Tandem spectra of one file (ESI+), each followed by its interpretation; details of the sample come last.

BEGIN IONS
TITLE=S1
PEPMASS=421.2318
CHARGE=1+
131.0016 9
141.0888 10 C6H14NaO2+
146.9815 27 C2H5NaO4P+
188.9210 5
203.0429 8
221.0552 33 C6H15NaO5P+
321.1430 56 C12H27NaO6P+
322.1457 10
421.2315 100 C18H39NaO7P+ (precursor)
END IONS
Ion C18H39NaO7P+, likely [M+Na]+ of C18H39O7P; structure open. Class: Organic phosphoric acids and derivatives. tR 443 s.
Candidates for C18H39O7P [M+Na]+, with the chance of each: 0.17 Tri(butoxyethyl)phosphate, CCCCOCCOP(=O)(OCCOCCCC)OCCOCCCC; 0.83 not listed

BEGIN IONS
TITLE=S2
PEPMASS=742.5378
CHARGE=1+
120.9668 11
164.0099 6 C4H7NO4P+
195.0014 8
306.2795 72 C20H36NO+
307.2787 24
308.2950 100 C20H38NO+
309.3016 10
313.2751 14 C19H37O3+
337.2733 7 C21H37O3+
433.2369 16 C21H38O7P+
434.2332 18
461.2103 8
551.5075 7
599.4915 11 C38H65NO4+•
601.5194 30 C39H69O4+
602.5270 18 C35H73NO4P+
603.5277 10
604.5254 8
641.4207 6 C35H62O8P+
643.4670 6
739.4354 6
739.5059 10
END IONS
Fragments are those of a phosphatidylethanolamine. Mass fits PE 36:3, C41H76NO8P, as [M+H]+. tR 578 s.

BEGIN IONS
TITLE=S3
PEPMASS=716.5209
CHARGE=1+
95.0847 8 C7H11+
109.1015 5 C8H13+
120.9677 10 C2H2O4P+
123.1165 9 C9H15+
263.2372 10 C18H31O+
282.2819 15
306.2793 100 C20H36NO+
307.2843 26
308.2949 9 C20H38NO+
313.2702 9
337.2757 6
437.2097 6
575.5052 45 C37H67O4+
576.5084 23
577.5130 5
599.5049 40
600.5078 10
621.4844 58 C34H70O7P+ (C5H5NO lost)
622.4894 8
623.4991 5 C34H72O7P+ (C5H3NO lost)
713.4765 10
713.9740 8
END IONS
phosphatidylethanolamine; PE 34:2; C39H74NO8P; [M+H]+. tR 596 s.

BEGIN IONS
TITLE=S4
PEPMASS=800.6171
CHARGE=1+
95.0849 2
109.1003 4 C8H13+
123.1176 2
146.9843 3
184.0740 21 C5H15NO4P+
195.0029 3
263.2365 5 C18H31O+
306.2763 5
337.2787 3
397.3650 6
659.5978 100 C43H79O4+
660.6003 55
661.6039 18
745.4766 2
797.5397 2
END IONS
The ion is C45H87NO8P+. Class: Glycerophospholipids. tR 592 s.

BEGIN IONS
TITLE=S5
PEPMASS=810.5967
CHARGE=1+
146.9803 36
184.0737 100
284.8156 7
605.5583 14
625.5164 8
627.5265 18
628.5341 11
631.5649 11
671.6032 12
672.6039 10 C40H83NO4P+
673.6067 10
749.5063 10
751.5328 10
752.5341 10
807.5720 5
808.5899 8
810.5908 34 C44H86NNaO8P+ (precursor)
END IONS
The ion is C44H86NNaO8P+. Class: Glycerophospholipids. tR 582 s.

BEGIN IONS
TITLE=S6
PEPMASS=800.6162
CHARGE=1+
73.9767 6
86.0969 4 C5H12N+
109.1053 4
123.1167 5 C9H15+
184.0738 48 C5H15NO4P+
195.0033 23
263.2368 7 C18H31O+
306.2805 6 C20H36NO+
337.2757 4
397.3748 5
659.5975 100 C43H79O4+
660.6044 55 C39H83NO4P+
661.6082 13
662.5795 3
END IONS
The ion is C45H87NO8P+. Class: Glycerophospholipids. tR 563 s.

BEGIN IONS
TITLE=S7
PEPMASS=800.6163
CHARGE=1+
97.1015 3
123.1167 4 C9H15+
146.9828 3
184.0727 15 C5H15NO4P+
195.0050 3
306.2788 6 C20H36NO+
337.2755 3
366.3773 2
397.3707 3
599.5032 2
600.5038 2
621.4904 3
659.5975 100 C43H79O4+
660.6021 52
661.6068 13
662.6049 3
745.4787 2
800.6189 3 C45H87NO8P+ (precursor)
END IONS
The ion is C45H87NO8P+. Class: Glycerophospholipids. tR 586 s.

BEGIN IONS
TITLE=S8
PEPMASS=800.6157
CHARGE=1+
79.0534 3
81.0703 4 C6H9+
83.0856 3
95.0841 2
123.1172 5 C9H15+
184.0740 13 C5H15NO4P+
195.0015 6
263.2354 4
306.2785 3
337.2717 6
369.1925 3
397.3659 5
659.5971 100 C43H79O4+
660.6008 67
661.6068 12
763.4304 3
797.5297 4
798.0308 3
798.5229 3
798.8007 3
END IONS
The ion is C45H87NO8P+. Class: Glycerophospholipids. tR 624 s.

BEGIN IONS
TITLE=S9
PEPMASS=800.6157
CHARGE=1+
95.0880 5
109.1014 3
111.1165 4
117.0934 2
181.0823 4
184.0732 15 C5H15NO4P+
195.0017 4
209.0794 4
253.1045 3
263.2355 6
306.2785 11 C20H36NO+
323.3317 4 C22H43O+
338.2757 2
366.3828 4
398.3715 3
659.4980 2
659.5978 100 C43H79O4+
660.6011 62
661.6067 11
662.6110 4
798.6994 3
798.7860 4
END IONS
The ion is C45H87NO8P+. Class: Glycerophospholipids. tR 623 s.

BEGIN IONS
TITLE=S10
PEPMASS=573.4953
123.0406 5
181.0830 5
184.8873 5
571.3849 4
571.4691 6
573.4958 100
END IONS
No confident match or formula. tR 606 s.

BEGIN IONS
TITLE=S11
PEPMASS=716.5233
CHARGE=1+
81.0703 2
95.0855 3
109.1011 7 C8H13+
239.2370 3
242.8468 3
263.2353 4
282.2809 6
306.2370 2
306.2802 100 C20H36NO+
307.2837 20
308.2906 9
313.2751 4 C19H37O3+
575.5038 38 C37H67O4+
576.5069 20
577.5160 5
615.4985 2
621.4869 5 C34H70O7P+ (C5H5NO lost)
END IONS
Fragments are those of a phosphatidylethanolamine. Mass fits PE 34:2, C39H74NO8P, as [M+H]+. tR 563 s.

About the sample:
MS platform: maXis
This injection: a blank or control run
Study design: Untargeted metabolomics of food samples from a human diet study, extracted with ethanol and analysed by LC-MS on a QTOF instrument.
This injection: extract: ethanol; material: food; method: C18 RP-UPLC, Bruker maXis Impact QTOF
Dataset: ONR - Human Diet - QTOF
Repository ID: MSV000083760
